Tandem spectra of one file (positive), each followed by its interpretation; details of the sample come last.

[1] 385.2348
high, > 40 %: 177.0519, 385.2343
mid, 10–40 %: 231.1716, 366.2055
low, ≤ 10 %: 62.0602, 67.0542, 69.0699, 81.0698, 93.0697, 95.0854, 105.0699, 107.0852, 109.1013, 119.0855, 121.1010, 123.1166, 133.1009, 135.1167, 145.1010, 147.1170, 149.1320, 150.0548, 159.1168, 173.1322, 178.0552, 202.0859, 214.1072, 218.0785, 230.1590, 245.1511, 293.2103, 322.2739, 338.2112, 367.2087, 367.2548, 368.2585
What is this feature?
Ion C22H34NaO4+, likely [M+Na]+ of C22H34O4; structure open. It comes off at 5.9 min.
Assigned peaks: m/z 385.2343 precursor; m/z 293.2103 C18H29O3+ loss of C4H5NaO; m/z 231.1716 C14H24NaO+; m/z 177.0519 C8H10NaO3+; m/z 119.0855 C9H11+; m/z 107.0852 C8H11+; m/z 95.0854 C7H11+; m/z 93.0697 C7H9+; m/z 81.0698 C6H9+

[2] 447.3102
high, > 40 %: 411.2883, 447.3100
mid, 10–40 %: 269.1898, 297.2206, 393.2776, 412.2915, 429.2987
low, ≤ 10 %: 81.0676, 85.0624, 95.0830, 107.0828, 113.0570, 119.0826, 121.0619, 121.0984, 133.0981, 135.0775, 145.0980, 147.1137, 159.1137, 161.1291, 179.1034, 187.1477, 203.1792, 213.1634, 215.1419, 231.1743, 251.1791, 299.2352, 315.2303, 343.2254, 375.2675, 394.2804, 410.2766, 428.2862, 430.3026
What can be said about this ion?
Composition C27H43O5+; not identified further. It comes off at 6.0 min.
Assigned peaks: m/z 447.3100 precursor; m/z 429.2987 C27H41O4+ loss of H2O; m/z 411.2883 C27H39O3+ loss of 2 H2O; m/z 393.2776 C27H37O2+ loss of 3 H2O; m/z 375.2675 C27H35O+ loss of H8O4; m/z 343.2254 C22H31O3+; m/z 297.2206 C21H29O+; m/z 269.1898 C19H25O+; m/z 203.1792 C15H23+; m/z 187.1477 C14H19+

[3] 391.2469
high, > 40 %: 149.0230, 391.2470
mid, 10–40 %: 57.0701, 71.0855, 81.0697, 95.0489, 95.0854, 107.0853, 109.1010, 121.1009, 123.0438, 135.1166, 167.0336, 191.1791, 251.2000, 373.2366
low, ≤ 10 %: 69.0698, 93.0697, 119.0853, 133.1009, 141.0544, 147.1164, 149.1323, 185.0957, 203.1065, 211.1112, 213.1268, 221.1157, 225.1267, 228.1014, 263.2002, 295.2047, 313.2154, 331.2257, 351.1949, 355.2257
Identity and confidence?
Composition C23H35O5+; not identified further. It comes off at 5.9 min.
Assigned peaks: m/z 391.2470 precursor; m/z 373.2366 C23H33O4+ loss of H2O; m/z 355.2257 C23H31O3+ loss of 2 H2O; m/z 331.2257 C21H31O3+ loss of C2H4O2; m/z 313.2154 C21H29O2+ loss of C2H6O3; m/z 295.2047 C21H27O+ loss of C2H8O4; m/z 263.2002 C17H27O2+; m/z 251.2000 C16H27O2+; m/z 213.1268 C15H17O+; m/z 211.1112 C15H15O+; m/z 203.1065 C13H15O2+; m/z 191.1791 C14H23+; m/z 185.0957 C13H13O+; m/z 167.0336 C8H7O4+; m/z 149.1323 C11H17+; m/z 149.0230 C8H5O3+; m/z 147.1164 C11H15+; m/z 141.0544 C7H9O3+; m/z 135.1166 C10H15+; m/z 123.0438 C7H7O2+; m/z 119.0853 C9H11+; m/z 109.1010 C8H13+; m/z 107.0853 C8H11+; m/z 95.0854 C7H11+; m/z 95.0489 C6H7O+; m/z 93.0697 C7H9+; m/z 81.0697 C6H9+; m/z 71.0855 C5H11+; m/z 69.0698 C5H9+; m/z 57.0701 C4H9+

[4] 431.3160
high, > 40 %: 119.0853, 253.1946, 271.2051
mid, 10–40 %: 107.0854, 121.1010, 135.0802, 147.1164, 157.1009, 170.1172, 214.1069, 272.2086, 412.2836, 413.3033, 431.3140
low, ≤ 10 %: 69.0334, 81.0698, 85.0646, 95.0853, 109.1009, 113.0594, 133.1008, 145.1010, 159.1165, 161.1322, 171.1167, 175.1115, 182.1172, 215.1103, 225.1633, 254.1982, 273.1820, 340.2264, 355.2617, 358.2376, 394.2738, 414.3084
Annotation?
Ion C27H43O4+, likely [M+H]+ of C27H42O4; structure open. It comes off at 5.9 min.
Assigned peaks: m/z 431.3140 precursor; m/z 413.3033 C27H41O3+ loss of H2O; m/z 355.2617 C24H35O2+ loss of C3H8O2; m/z 271.2051 C19H27O+; m/z 253.1946 C19H25+; m/z 175.1115 C12H15O+; m/z 171.1167 C13H15+; m/z 161.1322 C12H17+; m/z 159.1165 C12H15+; m/z 157.1009 C12H13+; m/z 147.1164 C11H15+; m/z 145.1010 C11H13+; m/z 135.0802 C9H11O+; m/z 119.0853 C9H11+; m/z 113.0594 C6H9O2+; m/z 109.1009 C8H13+; m/z 107.0854 C8H11+; m/z 95.0853 C7H11+; m/z 85.0646 C5H9O+

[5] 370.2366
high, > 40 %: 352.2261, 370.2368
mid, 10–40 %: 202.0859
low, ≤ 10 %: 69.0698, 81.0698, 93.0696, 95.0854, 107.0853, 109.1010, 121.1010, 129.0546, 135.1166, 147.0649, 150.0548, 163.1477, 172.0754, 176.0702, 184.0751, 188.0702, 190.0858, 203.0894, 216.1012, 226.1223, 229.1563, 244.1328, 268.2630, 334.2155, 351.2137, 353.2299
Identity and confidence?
Composition C23H32NO3+; not identified further. It comes off at 5.8 min.
Assigned peaks: m/z 370.2368 precursor; m/z 352.2261 C23H30NO2+ loss of H2O; m/z 334.2155 C23H28NO+ loss of 2 H2O; m/z 244.1328 C15H18NO2+; m/z 202.0859 C12H12NO2+; m/z 188.0702 C11H10NO2+; m/z 150.0548 C8H8NO2+; m/z 109.1010 C8H13+

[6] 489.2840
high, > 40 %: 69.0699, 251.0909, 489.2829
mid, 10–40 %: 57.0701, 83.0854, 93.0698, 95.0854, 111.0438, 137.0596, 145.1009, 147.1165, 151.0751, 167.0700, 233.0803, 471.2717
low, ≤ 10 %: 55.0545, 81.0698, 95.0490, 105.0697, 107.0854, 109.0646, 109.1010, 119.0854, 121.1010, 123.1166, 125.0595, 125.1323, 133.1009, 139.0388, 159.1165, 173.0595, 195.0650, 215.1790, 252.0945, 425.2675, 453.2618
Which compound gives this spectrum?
Composition C28H41O7+; not identified further. It comes off at 5.9 min.
Assigned peaks: m/z 489.2829 precursor; m/z 471.2717 C28H39O6+ loss of H2O; m/z 453.2618 C28H37O5+ loss of 2 H2O; m/z 425.2675 C27H37O4+ loss of CH2O2 + H2O; m/z 251.0909 C13H15O5+; m/z 233.0803 C13H13O4+; m/z 215.1790 C16H23+; m/z 195.0650 C10H11O4+; m/z 173.0595 C11H9O2+; m/z 167.0700 C9H11O3+; m/z 159.1165 C12H15+; m/z 151.0751 C9H11O2+; m/z 147.1165 C11H15+; m/z 145.1009 C11H13+; m/z 139.0388 C7H7O3+; m/z 137.0596 C8H9O2+; m/z 125.1323 C9H17+; m/z 125.0595 C7H9O2+; m/z 119.0854 C9H11+; m/z 111.0438 C6H7O2+; m/z 109.1010 C8H13+; m/z 109.0646 C7H9O+; m/z 107.0854 C8H11+; m/z 105.0697 C8H9+; m/z 95.0854 C7H11+; m/z 95.0490 C6H7O+; m/z 93.0698 C7H9+; m/z 83.0854 C6H11+; m/z 81.0698 C6H9+; m/z 69.0699 C5H9+; m/z 57.0701 C4H9+; m/z 55.0545 C4H7+

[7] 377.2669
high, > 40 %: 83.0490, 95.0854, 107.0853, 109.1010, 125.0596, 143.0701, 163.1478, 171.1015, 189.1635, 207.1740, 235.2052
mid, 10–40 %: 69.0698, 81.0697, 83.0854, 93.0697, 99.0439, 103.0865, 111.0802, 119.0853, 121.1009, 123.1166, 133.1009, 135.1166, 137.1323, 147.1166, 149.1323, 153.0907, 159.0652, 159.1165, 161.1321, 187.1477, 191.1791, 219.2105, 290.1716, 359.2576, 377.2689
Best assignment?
Precursor ion composition C23H37O4+; no structure assigned. It comes off at 5.9 min.
Assigned peaks: m/z 377.2689 precursor; m/z 359.2576 C23H35O3+ loss of H2O; m/z 235.2052 C16H27O+; m/z 219.2105 C16H27+; m/z 207.1740 C14H23O+; m/z 191.1791 C14H23+; m/z 189.1635 C14H21+; m/z 187.1477 C14H19+; m/z 171.1015 C9H15O3+; m/z 163.1478 C12H19+; m/z 161.1321 C12H17+; m/z 159.1165 C12H15+; m/z 159.0652 C7H11O4+; m/z 153.0907 C9H13O2+; m/z 149.1323 C11H17+; m/z 147.1166 C11H15+; m/z 143.0701 C7H11O3+; m/z 137.1323 C10H17+; m/z 135.1166 C10H15+; m/z 125.0596 C7H9O2+; m/z 119.0853 C9H11+; m/z 111.0802 C7H11O+; m/z 109.1010 C8H13+; m/z 107.0853 C8H11+; m/z 99.0439 C5H7O2+; m/z 95.0854 C7H11+; m/z 93.0697 C7H9+; m/z 83.0854 C6H11+; m/z 83.0490 C5H7O+; m/z 81.0697 C6H9+; m/z 69.0698 C5H9+

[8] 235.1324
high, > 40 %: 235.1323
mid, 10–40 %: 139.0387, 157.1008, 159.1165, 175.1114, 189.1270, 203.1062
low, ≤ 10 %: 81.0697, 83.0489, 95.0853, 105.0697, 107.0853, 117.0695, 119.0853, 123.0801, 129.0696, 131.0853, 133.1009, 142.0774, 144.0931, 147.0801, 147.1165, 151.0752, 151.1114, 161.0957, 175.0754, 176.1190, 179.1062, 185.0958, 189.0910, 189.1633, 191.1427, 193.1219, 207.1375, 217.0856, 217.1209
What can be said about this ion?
Composition C14H19O3+; not identified further. It comes off at 5.8 min.
Assigned peaks: m/z 235.1323 precursor; m/z 217.1209 C14H17O2+ loss of H2O; m/z 207.1375 C13H19O2+ loss of CO; m/z 203.1062 C13H15O2+ loss of CH4O; m/z 193.1219 C12H17O2+ loss of C2H2O; m/z 191.1427 C13H19O+ loss of CO2; m/z 189.1270 C13H17O+ loss of CH2O2; m/z 189.0910 C12H13O2+ loss of C2H6O; m/z 185.0958 C13H13O+ loss of CH6O2; m/z 179.1062 C11H15O2+ loss of C3H4O; m/z 176.1190 C12H16O+•; m/z 175.1114 C12H15O+ loss of C2H4O2; m/z 175.0754 C11H11O2+ loss of C3H8O; m/z 161.0957 C11H13O+ loss of C3H6O2; m/z 159.1165 C12H15+ loss of C2H4O3; m/z 157.1008 C12H13+ loss of C2H6O3; m/z 151.1114 C10H15O+ loss of C4H4O2; m/z 151.0752 C9H11O2+ loss of C5H8O; m/z 147.1165 C11H15+ loss of C3H4O3; m/z 147.0801 C10H11O+ loss of C4H8O2; m/z 144.0931 C11H12+•; m/z 142.0774 C11H10+•; m/z 139.0387 C7H7O3+ loss of C7H12; m/z 131.0853 C10H11+; m/z 129.0696 C10H9+; m/z 123.0801 C8H11O+; m/z 119.0853 C9H11+; m/z 117.0695 C9H9+; m/z 107.0853 C8H11+; m/z 105.0697 C8H9+; m/z 95.0853 C7H11+; m/z 83.0489 C5H7O+; m/z 81.0697 C6H9+

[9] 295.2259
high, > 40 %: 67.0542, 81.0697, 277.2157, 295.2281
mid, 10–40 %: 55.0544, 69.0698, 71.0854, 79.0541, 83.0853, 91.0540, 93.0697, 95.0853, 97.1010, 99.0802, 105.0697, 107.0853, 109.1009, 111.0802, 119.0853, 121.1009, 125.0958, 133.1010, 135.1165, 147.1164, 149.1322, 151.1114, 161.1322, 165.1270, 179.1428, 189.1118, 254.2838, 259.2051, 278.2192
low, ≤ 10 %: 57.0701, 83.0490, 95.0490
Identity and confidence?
[M+H]+ of FA 18:3;O, C18H30O3; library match, given at the level the spectrum supports. It comes off at 5.9 min.
Assigned peaks: m/z 295.2281 precursor; m/z 277.2157 C18H29O2+ loss of H2O; m/z 179.1428 C12H19O+; m/z 165.1270 C11H17O+; m/z 161.1322 C12H17+; m/z 151.1114 C10H15O+; m/z 149.1322 C11H17+; m/z 147.1164 C11H15+; m/z 135.1165 C10H15+; m/z 125.0958 C8H13O+; m/z 119.0853 C9H11+; m/z 109.1009 C8H13+; m/z 107.0853 C8H11+; m/z 105.0697 C8H9+; m/z 99.0802 C6H11O+; m/z 97.1010 C7H13+; m/z 95.0853 C7H11+; m/z 95.0490 C6H7O+; m/z 93.0697 C7H9+; m/z 91.0540 C7H7+; m/z 83.0853 C6H11+; m/z 83.0490 C5H7O+; m/z 81.0697 C6H9+; m/z 79.0541 C6H7+; m/z 71.0854 C5H11+; m/z 69.0698 C5H9+; m/z 67.0542 C5H7+; m/z 57.0701 C4H9+; m/z 55.0544 C4H7+

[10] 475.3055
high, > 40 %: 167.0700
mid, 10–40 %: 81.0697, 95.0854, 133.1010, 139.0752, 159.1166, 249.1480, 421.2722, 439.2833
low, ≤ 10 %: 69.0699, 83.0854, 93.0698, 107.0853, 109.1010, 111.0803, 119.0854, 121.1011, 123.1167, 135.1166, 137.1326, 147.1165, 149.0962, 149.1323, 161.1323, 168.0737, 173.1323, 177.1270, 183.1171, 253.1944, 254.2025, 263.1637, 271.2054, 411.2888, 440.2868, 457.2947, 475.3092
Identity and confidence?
Composition C28H43O6+; not identified further. It comes off at 5.9 min.
Assigned peaks: m/z 475.3092 precursor; m/z 457.2947 C28H41O5+ loss of H2O; m/z 439.2833 C28H39O4+ loss of 2 H2O; m/z 421.2722 C28H37O3+ loss of 3 H2O; m/z 411.2888 C27H39O3+ loss of CH2O2 + H2O; m/z 271.2054 C19H27O+; m/z 263.1637 C16H23O3+; m/z 253.1944 C19H25+; m/z 249.1480 C15H21O3+; m/z 183.1171 C14H15+; m/z 177.1270 C12H17O+; m/z 173.1323 C13H17+; m/z 167.0700 C9H11O3+; m/z 161.1323 C12H17+; m/z 159.1166 C12H15+; m/z 149.1323 C11H17+; m/z 149.0962 C10H13O+; m/z 147.1165 C11H15+; m/z 139.0752 C8H11O2+; m/z 137.1326 C10H17+; m/z 135.1166 C10H15+; m/z 119.0854 C9H11+; m/z 111.0803 C7H11O+; m/z 109.1010 C8H13+; m/z 107.0853 C8H11+; m/z 95.0854 C7H11+; m/z 93.0698 C7H9+; m/z 83.0854 C6H11+; m/z 81.0697 C6H9+; m/z 69.0699 C5H9+

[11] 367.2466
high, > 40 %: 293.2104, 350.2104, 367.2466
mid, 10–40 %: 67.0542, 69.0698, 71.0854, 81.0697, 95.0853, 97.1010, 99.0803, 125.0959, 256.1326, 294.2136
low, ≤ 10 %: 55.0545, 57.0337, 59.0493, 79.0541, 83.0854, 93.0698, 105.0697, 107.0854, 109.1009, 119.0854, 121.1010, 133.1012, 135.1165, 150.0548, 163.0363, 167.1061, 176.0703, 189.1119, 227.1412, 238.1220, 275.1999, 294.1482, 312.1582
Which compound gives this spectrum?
Composition C21H35O5+; not identified further. It comes off at 5.8 min.
Assigned peaks: m/z 367.2466 precursor; m/z 293.2104 C18H29O3+ loss of C3H6O2; m/z 275.1999 C18H27O2+ loss of C3H8O3; m/z 189.1119 C9H17O4+; m/z 135.1165 C10H15+; m/z 125.0959 C8H13O+; m/z 109.1009 C8H13+; m/z 107.0854 C8H11+; m/z 99.0803 C6H11O+; m/z 97.1010 C7H13+; m/z 95.0853 C7H11+; m/z 93.0698 C7H9+; m/z 83.0854 C6H11+; m/z 81.0697 C6H9+; m/z 79.0541 C6H7+; m/z 71.0854 C5H11+; m/z 69.0698 C5H9+; m/z 67.0542 C5H7+; m/z 59.0493 C3H7O+; m/z 55.0545 C4H7+

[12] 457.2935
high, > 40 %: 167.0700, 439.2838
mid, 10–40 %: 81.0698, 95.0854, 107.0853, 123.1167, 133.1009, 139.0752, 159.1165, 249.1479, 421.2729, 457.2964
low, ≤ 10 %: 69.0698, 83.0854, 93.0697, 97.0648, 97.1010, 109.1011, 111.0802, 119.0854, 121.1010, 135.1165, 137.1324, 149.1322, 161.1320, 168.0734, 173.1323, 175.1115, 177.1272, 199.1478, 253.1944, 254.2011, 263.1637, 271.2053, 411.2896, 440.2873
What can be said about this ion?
Composition C28H41O5+; not identified further. It comes off at 6.0 min.
Assigned peaks: m/z 457.2964 precursor; m/z 439.2838 C28H39O4+ loss of H2O; m/z 421.2729 C28H37O3+ loss of 2 H2O; m/z 411.2896 C27H39O3+ loss of CH2O2; m/z 271.2053 C19H27O+; m/z 263.1637 C16H23O3+; m/z 253.1944 C19H25+; m/z 249.1479 C15H21O3+; m/z 199.1478 C15H19+; m/z 177.1272 C12H17O+; m/z 175.1115 C12H15O+; m/z 173.1323 C13H17+; m/z 167.0700 C9H11O3+; m/z 161.1320 C12H17+; m/z 159.1165 C12H15+; m/z 149.1322 C11H17+; m/z 139.0752 C8H11O2+; m/z 137.1324 C10H17+; m/z 135.1165 C10H15+; m/z 119.0854 C9H11+; m/z 111.0802 C7H11O+; m/z 109.1011 C8H13+; m/z 107.0853 C8H11+; m/z 97.1010 C7H13+; m/z 97.0648 C6H9O+; m/z 95.0854 C7H11+; m/z 93.0697 C7H9+; m/z 83.0854 C6H11+; m/z 81.0698 C6H9+; m/z 69.0698 C5H9+

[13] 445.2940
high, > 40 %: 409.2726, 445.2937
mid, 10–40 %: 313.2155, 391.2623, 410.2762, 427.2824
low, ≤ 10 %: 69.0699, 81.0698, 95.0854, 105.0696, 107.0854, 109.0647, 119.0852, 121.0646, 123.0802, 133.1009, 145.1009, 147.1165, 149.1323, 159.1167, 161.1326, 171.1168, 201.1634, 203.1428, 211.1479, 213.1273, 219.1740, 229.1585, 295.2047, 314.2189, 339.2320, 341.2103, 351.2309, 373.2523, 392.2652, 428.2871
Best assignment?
Composition C27H41O5+; not identified further. It comes off at 6.0 min.
Assigned peaks: m/z 445.2937 precursor; m/z 427.2824 C27H39O4+ loss of H2O; m/z 409.2726 C27H37O3+ loss of 2 H2O; m/z 391.2623 C27H35O2+ loss of 3 H2O; m/z 341.2103 C22H29O3+; m/z 313.2155 C21H29O2+; m/z 295.2047 C21H27O+; m/z 219.1740 C15H23O+; m/z 69.0699 C5H9+

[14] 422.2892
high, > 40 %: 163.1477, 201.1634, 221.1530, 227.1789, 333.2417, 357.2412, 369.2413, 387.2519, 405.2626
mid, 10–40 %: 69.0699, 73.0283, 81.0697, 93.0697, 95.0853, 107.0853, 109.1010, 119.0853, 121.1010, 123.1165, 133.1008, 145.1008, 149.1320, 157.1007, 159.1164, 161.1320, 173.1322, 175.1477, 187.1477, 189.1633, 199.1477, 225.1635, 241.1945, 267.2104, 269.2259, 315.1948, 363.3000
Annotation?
Ion C24H40NO5+, likely [M+NH4]+ of C24H36O5; structure open. It comes off at 6.0 min.
Assigned peaks: m/z 405.2626 C24H37O5+ loss of NH3; m/z 387.2519 C24H35O4+ loss of H2O + NH3; m/z 369.2413 C24H33O3+ loss of 2 H2O + NH3; m/z 357.2412 C23H33O3+ loss of CH7NO2; m/z 333.2417 C21H33O3+ loss of C3H7NO2; m/z 269.2259 C20H29+; m/z 241.1945 C18H25+; m/z 227.1789 C17H23+; m/z 225.1635 C17H21+; m/z 221.1530 C14H21O2+; m/z 201.1634 C15H21+; m/z 199.1477 C15H19+; m/z 189.1633 C14H21+; m/z 187.1477 C14H19+; m/z 175.1477 C13H19+; m/z 173.1322 C13H17+; m/z 163.1477 C12H19+; m/z 161.1320 C12H17+; m/z 159.1164 C12H15+; m/z 157.1007 C12H13+; m/z 149.1320 C11H17+; m/z 145.1008 C11H13+; m/z 119.0853 C9H11+; m/z 109.1010 C8H13+; m/z 107.0853 C8H11+; m/z 95.0853 C7H11+; m/z 93.0697 C7H9+; m/z 81.0697 C6H9+; m/z 73.0283 C3H5O2+; m/z 69.0699 C5H9+

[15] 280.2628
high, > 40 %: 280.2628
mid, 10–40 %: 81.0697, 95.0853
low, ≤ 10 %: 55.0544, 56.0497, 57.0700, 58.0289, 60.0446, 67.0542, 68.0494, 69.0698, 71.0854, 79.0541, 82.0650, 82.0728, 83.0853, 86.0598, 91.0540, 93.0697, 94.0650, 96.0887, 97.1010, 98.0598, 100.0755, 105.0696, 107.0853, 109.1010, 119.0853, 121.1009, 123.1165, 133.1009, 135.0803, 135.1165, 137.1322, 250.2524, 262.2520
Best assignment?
Composition C18H34NO+; not identified further. It comes off at 5.8 min.
Assigned peaks: m/z 280.2628 precursor; m/z 262.2520 C18H32N+ loss of H2O; m/z 250.2524 C17H32N+ loss of CH2O; m/z 137.1322 C10H17+; m/z 135.1165 C10H15+; m/z 135.0803 C9H11O+; m/z 119.0853 C9H11+; m/z 109.1010 C8H13+; m/z 107.0853 C8H11+; m/z 105.0696 C8H9+; m/z 100.0755 C5H10NO+; m/z 98.0598 C5H8NO+; m/z 97.1010 C7H13+; m/z 95.0853 C7H11+; m/z 94.0650 C6H8N+; m/z 93.0697 C7H9+; m/z 91.0540 C7H7+; m/z 86.0598 C4H8NO+; m/z 83.0853 C6H11+; m/z 82.0650 C5H8N+; m/z 81.0697 C6H9+; m/z 79.0541 C6H7+; m/z 71.0854 C5H11+; m/z 69.0698 C5H9+; m/z 68.0494 C4H6N+; m/z 67.0542 C5H7+; m/z 60.0446 C2H6NO+; m/z 58.0289 C2H4NO+; m/z 57.0700 C4H9+; m/z 56.0497 C3H6N+; m/z 55.0544 C4H7+

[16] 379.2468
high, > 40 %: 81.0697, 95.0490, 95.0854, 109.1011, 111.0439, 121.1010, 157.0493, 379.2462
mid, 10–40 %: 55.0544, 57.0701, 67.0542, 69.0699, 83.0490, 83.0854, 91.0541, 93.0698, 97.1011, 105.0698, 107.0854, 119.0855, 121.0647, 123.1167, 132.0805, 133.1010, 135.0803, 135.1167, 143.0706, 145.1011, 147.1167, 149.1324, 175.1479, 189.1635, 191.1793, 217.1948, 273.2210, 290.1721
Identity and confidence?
Composition C22H35O5+; not identified further. It comes off at 5.9 min.
Assigned peaks: m/z 379.2462 precursor; m/z 273.2210 C19H29O+; m/z 217.1948 C16H25+; m/z 191.1793 C14H23+; m/z 189.1635 C14H21+; m/z 175.1479 C13H19+; m/z 157.0493 C7H9O4+; m/z 149.1324 C11H17+; m/z 147.1167 C11H15+; m/z 145.1011 C11H13+; m/z 143.0706 C7H11O3+; m/z 135.1167 C10H15+; m/z 135.0803 C9H11O+; m/z 121.0647 C8H9O+; m/z 119.0855 C9H11+; m/z 111.0439 C6H7O2+; m/z 109.1011 C8H13+; m/z 107.0854 C8H11+; m/z 105.0698 C8H9+; m/z 97.1011 C7H13+; m/z 95.0854 C7H11+; m/z 95.0490 C6H7O+; m/z 93.0698 C7H9+; m/z 91.0541 C7H7+; m/z 83.0854 C6H11+; m/z 83.0490 C5H7O+; m/z 81.0697 C6H9+; m/z 69.0699 C5H9+; m/z 67.0542 C5H7+; m/z 57.0701 C4H9+; m/z 55.0544 C4H7+

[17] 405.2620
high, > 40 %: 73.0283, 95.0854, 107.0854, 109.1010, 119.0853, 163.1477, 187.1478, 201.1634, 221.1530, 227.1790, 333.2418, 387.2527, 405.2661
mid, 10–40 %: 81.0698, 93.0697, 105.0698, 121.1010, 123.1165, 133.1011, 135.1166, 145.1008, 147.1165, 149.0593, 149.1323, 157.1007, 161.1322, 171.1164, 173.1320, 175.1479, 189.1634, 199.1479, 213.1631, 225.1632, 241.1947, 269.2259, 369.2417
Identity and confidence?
No confident match or formula. It comes off at 6.0 min.

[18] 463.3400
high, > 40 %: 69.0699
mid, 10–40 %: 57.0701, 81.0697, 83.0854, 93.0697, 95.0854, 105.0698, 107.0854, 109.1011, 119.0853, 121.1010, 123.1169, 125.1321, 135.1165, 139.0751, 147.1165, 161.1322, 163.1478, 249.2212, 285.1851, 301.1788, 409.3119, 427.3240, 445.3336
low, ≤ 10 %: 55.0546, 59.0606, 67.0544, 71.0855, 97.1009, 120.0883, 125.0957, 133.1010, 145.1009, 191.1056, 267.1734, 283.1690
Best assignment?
Composition C28H47O5+; not identified further. It comes off at 6.0 min.
Assigned peaks: m/z 249.2212 C17H29O+; m/z 191.1056 C12H15O2+; m/z 163.1478 C12H19+; m/z 161.1322 C12H17+; m/z 147.1165 C11H15+; m/z 145.1009 C11H13+; m/z 139.0751 C8H11O2+; m/z 135.1165 C10H15+; m/z 125.1321 C9H17+; m/z 125.0957 C8H13O+; m/z 119.0853 C9H11+; m/z 109.1011 C8H13+; m/z 107.0854 C8H11+; m/z 105.0698 C8H9+; m/z 97.1009 C7H13+; m/z 95.0854 C7H11+; m/z 93.0697 C7H9+; m/z 83.0854 C6H11+; m/z 81.0697 C6H9+; m/z 71.0855 C5H11+; m/z 69.0699 C5H9+; m/z 67.0544 C5H7+; m/z 57.0701 C4H9+; m/z 55.0546 C4H7+

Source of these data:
Organism or sample type: Alternaria
Mass spectrometer: Q Exactive
Preparation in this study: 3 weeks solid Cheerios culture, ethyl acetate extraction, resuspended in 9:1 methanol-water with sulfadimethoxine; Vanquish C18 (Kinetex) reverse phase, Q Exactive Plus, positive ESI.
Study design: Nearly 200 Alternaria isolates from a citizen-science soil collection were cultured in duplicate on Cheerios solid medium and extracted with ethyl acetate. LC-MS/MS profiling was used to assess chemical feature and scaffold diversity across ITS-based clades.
This injection: time: 3 weeks; method: C18 reverse phase, positive ESI, Q Exactive; extract: ethyl acetate; material: fungal culture extract
Study: Chemical and Genetic Fungal Diversity
